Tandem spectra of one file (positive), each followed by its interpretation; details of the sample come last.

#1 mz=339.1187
232.0971=0.127 "C13H14NO3+"
275.1025=0.151 "C14H15N2O4+ (CH2O2 + H2O lost)"
293.1134=0.164 "C14H17N2O5+ (CH2O2 lost)"
294.1406=0.132
303.0982=0.148 "C15H15N2O5+ (2 H2O lost)"
321.1084=0.773 "C15H17N2O6+ (H2O lost)"
321.1446=0.285
322.0959=0.235
322.1322=0.226
339.1189=1.000 "C15H19N2O7+ precursor"
Interpretation: Composition C15H19N2O7+; not identified further. Elutes at 1.5 min.

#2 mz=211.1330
99.0442=0.241 "C5H7O2+"
105.0336=0.647 "C7H5O+"
109.0650=0.196 "C7H9O+"
135.0806=0.253 "C9H11O+ (C3H8O2 lost)"
147.1170=0.184 "C11H15+ (CH2O2 + H2O lost)"
149.0599=1.000 "C9H9O2+ (C3H10O lost)"
152.0708=0.203
175.1118=0.670 "C12H15O+ (2 H2O lost)"
193.1231=0.304 "C12H17O2+ (H2O lost)"
211.1340=0.201 "C12H19O3+ precursor"
Interpretation: Composition C12H19O3+; not identified further. Elutes at 1.5 min.

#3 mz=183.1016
93.0700=0.418 "C7H9+ (C3H6O3 lost)"
95.0856=0.421 "C7H11+ (C3H4O3 lost)"
97.0649=0.455 "C6H9O+ (C4H6O2 lost)"
99.0441=0.615 "C5H7O2+ (C5H8O lost)"
123.0805=0.709 "C8H11O+ (C2H4O2 lost)"
125.0598=1.000 "C7H9O2+ (C3H6O lost)"
137.0962=0.664 "C9H13O+ (CH2O2 lost)"
147.0806=0.288 "C10H11O+ (2 H2O lost)"
165.0911=0.985 "C10H13O2+ (H2O lost)"
183.1009=0.523 "C10H15O3+ precursor"
Interpretation: Composition C10H15O3+; not identified further. Elutes at 1.5 min.

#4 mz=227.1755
83.0857=0.046 "C6H11+"
100.1121=1.000 "C6H14N+"
109.0649=0.035
121.1011=0.033
139.0868=0.024
149.0962=0.038
151.0754=0.030
191.1063=0.031
209.1651=0.318 "C12H21N2O+ (H2O lost)"
227.1755=0.515 "C12H23N2O2+ precursor"
Interpretation: Composition C12H23N2O2+; not identified further. Elutes at 1.5 min.

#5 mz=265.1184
95.0493=0.034 "C6H7O+"
99.0441=0.045 "C5H7O2+"
107.0856=0.035 "C8H11+"
187.1118=0.037
205.1223=0.049
219.1134=0.066 "C12H15N2O2+ (CH2O2 lost)"
229.1229=0.037
247.1078=0.163 "C13H15N2O3+ (H2O lost)"
247.1346=0.059
265.1191=1.000 "C13H17N2O4+ precursor"
Interpretation: Composition C13H17N2O4+; not identified further. Elutes at 1.6 min.

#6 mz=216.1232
95.0492=0.249 "C6H7O+"
117.1023=0.639
135.0804=0.148 "C9H11O+ (CH7NO3 lost)"
139.0754=0.132 "C8H11O2+ (C2H7NO2 lost)"
141.0547=0.614 "C7H9O3+ (C3H9NO lost)"
163.0754=0.183 "C10H11O2+ (2 H2O + NH3 lost)"
181.0861=1.000 "C10H13O3+ (H2O + NH3 lost)"
181.1217=0.143
199.0964=0.381 "C10H15O4+ (NH3 lost)"
216.1236=0.207 "C10H18NO4+ precursor"
Interpretation: Likely formula C10H14O4 ([M+NH4]+, ion C10H18NO4+). Elutes at 1.6 min.

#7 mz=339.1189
232.0978=0.128 "C13H14NO3+"
275.1035=0.150 "C14H15N2O4+ (CH2O2 + H2O lost)"
277.1205=0.138
293.1124=0.209 "C14H17N2O5+ (CH2O2 lost)"
303.0974=0.149 "C15H15N2O5+ (2 H2O lost)"
321.1087=0.695 "C15H17N2O6+ (H2O lost)"
321.1454=0.314
322.0955=0.162
322.1385=0.197
339.1191=1.000 "C15H19N2O7+ precursor"
Interpretation: Composition C15H19N2O7+; not identified further. Elutes at 1.6 min.

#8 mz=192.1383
100.0757=0.058 "C5H10NO+ (C7H8 lost)"
105.0700=0.019 "C8H9+ (C4H9NO lost)"
109.0649=0.027 "C7H9O+ (C5H9N lost)"
119.0493=0.941 "C8H7O+ (C4H11N lost)"
133.0649=0.066 "C9H9O+ (C3H9N lost)"
192.1383=1.000 "C12H18NO+ precursor"
Interpretation: Putatively DEET (C12H17NO, [M+H]+): CCN(CC)C(=O)c1cccc(C)c1 No standard was run, so an isomer is possible. Elutes at 1.6 min.

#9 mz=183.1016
93.0699=0.369 "C7H9+ (C3H6O3 lost)"
95.0856=0.368 "C7H11+ (C3H4O3 lost)"
97.0649=0.371 "C6H9O+ (C4H6O2 lost)"
99.0441=0.585 "C5H7O2+ (C5H8O lost)"
123.0805=0.681 "C8H11O+ (C2H4O2 lost)"
125.0598=1.000 "C7H9O2+ (C3H6O lost)"
137.0962=0.686 "C9H13O+ (CH2O2 lost)"
147.0806=0.270 "C10H11O+ (2 H2O lost)"
165.0911=0.922 "C10H13O2+ (H2O lost)"
183.1015=0.452 "C10H15O3+ precursor"
Interpretation: Composition C10H15O3+; not identified further. Elutes at 1.6 min.

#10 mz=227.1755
83.0856=0.043 "C6H11+"
100.1122=1.000 "C6H14N+"
109.0648=0.031
121.1013=0.030
149.0965=0.030
151.0755=0.028
167.1066=0.032
191.1069=0.032
209.1652=0.300 "C12H21N2O+ (H2O lost)"
227.1756=0.517 "C12H23N2O2+ precursor"
Interpretation: Composition C12H23N2O2+; not identified further. Elutes at 1.6 min.

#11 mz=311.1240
119.0855=0.093 "C9H11+"
136.0760=0.107 "C8H10NO+"
204.1019=0.095 "C12H14NO2+"
265.1179=0.176 "C13H17N2O4+ (CH2O2 lost)"
275.1021=0.159 "C14H15N2O4+ (2 H2O lost)"
293.1130=0.688 "C14H17N2O5+ (H2O lost)"
293.1468=0.119
294.0986=0.190
294.1377=0.102
311.1242=1.000 "C14H19N2O6+ precursor"
Interpretation: Likely formula C14H18N2O6 ([M+H]+, ion C14H19N2O6+). Elutes at 1.6 min.

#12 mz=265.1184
99.0441=0.036 "C5H7O2+"
159.1166=0.036 "C12H15+"
191.1191=0.046
203.1191=0.034
205.1228=0.040
219.1133=0.142 "C12H15N2O2+ (CH2O2 lost)"
237.1249=0.047
247.1079=0.177 "C13H15N2O3+ (H2O lost)"
247.1346=0.073
265.1190=1.000 "C13H17N2O4+ precursor"
Interpretation: Composition C13H17N2O4+; not identified further. Elutes at 1.7 min.

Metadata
Source given for the study: environmental samples
Acquired on: Q Exactive
Study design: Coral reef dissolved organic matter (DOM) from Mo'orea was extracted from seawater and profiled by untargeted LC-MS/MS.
Material: seawater DOM (PPL extract)
Method: Q Exactive LC-MS/MS, PPL extract
Setting: coral reef, Mo'orea
Title: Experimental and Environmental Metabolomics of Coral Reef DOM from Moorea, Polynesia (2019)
